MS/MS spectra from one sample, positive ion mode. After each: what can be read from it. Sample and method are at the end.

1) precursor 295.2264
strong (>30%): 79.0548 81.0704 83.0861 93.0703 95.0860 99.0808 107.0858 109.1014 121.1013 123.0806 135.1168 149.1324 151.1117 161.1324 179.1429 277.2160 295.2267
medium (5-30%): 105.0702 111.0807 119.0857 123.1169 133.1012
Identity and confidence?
C18H31O3+; most likely C18H30O3 as [M+H]+. No structure assigned. Retention 5.3 min.
Fragment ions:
79.0548 C6H7+
81.0704 C6H9+
83.0861 C6H11+
93.0703 C7H9+
95.0860 C7H11+
99.0808 C6H11O+ loss of C12H20O2
105.0702 C8H9+ loss of C10H22O3
107.0858 C8H11+ loss of C10H20O3
109.1014 C8H13+ loss of C10H18O3
111.0807 C7H11O+ loss of C11H20O2
119.0857 C9H11+ loss of C9H20O3
121.1013 C9H13+ loss of C9H18O3
123.0806 C8H11O+ loss of C10H20O2
123.1169 C9H15+ loss of C9H16O3
135.1168 C10H15+ loss of C8H16O3
149.1324 C11H17+ loss of C7H14O3
151.1117 C10H15O+ loss of C8H16O2
161.1324 C12H17+ loss of C6H14O3
179.1429 C12H19O+ loss of C6H12O2
277.2160 C18H29O2+ loss of H2O
295.2267 C18H31O3+ (precursor)

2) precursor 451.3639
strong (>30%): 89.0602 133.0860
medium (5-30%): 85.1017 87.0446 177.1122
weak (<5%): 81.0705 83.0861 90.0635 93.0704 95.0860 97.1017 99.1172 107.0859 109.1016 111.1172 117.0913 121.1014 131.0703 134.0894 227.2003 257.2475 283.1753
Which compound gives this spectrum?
Composition C24H51O7+; not identified further. Likely class: Organooxygen compounds. Retention 5.3 min.
Fragment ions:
85.1017 C6H13+
87.0446 C4H7O2+
95.0860 C7H11+
117.0913 C6H13O2+

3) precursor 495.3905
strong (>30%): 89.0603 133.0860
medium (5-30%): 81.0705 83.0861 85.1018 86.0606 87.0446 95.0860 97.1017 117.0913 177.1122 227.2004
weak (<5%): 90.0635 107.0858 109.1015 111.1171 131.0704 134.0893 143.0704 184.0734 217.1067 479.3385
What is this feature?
Composition C26H55O8+; not identified further. Likely class: Organooxygen compounds. Retention 5.4 min.
Fragment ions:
81.0705 C6H9+
83.0861 C6H11+
85.1018 C6H13+
87.0446 C4H7O2+
89.0603 C4H9O2+
95.0860 C7H11+
97.1017 C7H13+
109.1015 C8H13+
117.0913 C6H13O2+
177.1122 C8H17O4+
217.1067 C10H17O5+
227.2004 C14H27O2+

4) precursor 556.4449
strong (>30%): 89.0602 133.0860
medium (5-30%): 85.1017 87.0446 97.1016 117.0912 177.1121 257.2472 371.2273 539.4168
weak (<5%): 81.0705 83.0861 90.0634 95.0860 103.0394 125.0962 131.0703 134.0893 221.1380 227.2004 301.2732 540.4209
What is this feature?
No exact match. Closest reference: Polidocanol, CCCCCCCCCCCCOCCOCCOCCOCCOCCOCCOCCOCCOCCO ([M+NH4]+ 600.4681), shifted by -44.0262 (-C2H4O). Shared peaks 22, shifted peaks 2. Formula C28H58O9, [M+NH4]+. The link is tentative. Retention 5.4 min.
Fragment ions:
83.0861 C6H11+
85.1017 C6H13+
87.0446 C4H7O2+
89.0602 C4H9O2+
97.1016 C7H13+
117.0912 C6H13O2+
131.0703 C6H11O3+
177.1121 C8H17O4+
221.1380 C10H21O5+
257.2472 C16H33O2+
301.2732 C18H37O3+
371.2273 C16H35O9+ loss of C12H27N
539.4168 C28H59O9+ loss of NH3

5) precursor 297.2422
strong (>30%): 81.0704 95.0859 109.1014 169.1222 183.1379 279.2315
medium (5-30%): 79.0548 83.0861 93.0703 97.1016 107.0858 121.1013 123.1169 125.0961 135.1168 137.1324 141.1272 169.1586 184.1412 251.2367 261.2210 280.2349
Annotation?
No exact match. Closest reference: FA 18:2 ([M+H-H2O]+ 263.2369), shifted by +34.0055 (+H2O2). (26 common, 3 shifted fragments) Ion formula C18H33O3+. The formula is firmer than the structure. Retention 5.4 min.
Fragment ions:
79.0548 C6H7+
81.0704 C6H9+
83.0861 C6H11+
93.0703 C7H9+
95.0859 C7H11+
97.1016 C7H13+
107.0858 C8H11+ loss of C10H22O3
109.1014 C8H13+ loss of C10H20O3
121.1013 C9H13+ loss of C9H20O3
123.1169 C9H15+ loss of C9H18O3
125.0961 C8H13O+ loss of C10H20O2
135.1168 C10H15+ loss of C8H18O3
137.1324 C10H17+ loss of C8H16O3
141.1272 C9H17O+ loss of C9H16O2
169.1222 C10H17O2+ loss of C8H16O
183.1379 C11H19O2+ loss of C7H14O
279.2315 C18H31O2+ loss of H2O

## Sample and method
Organism or sample type: Homo sapiens
Acquired on: Q Exactive
Study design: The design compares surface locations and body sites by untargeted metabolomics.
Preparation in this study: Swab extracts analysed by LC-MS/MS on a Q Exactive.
This injection: material: skin swab; area: right
Project: MS Human habitat Group 3
Tags: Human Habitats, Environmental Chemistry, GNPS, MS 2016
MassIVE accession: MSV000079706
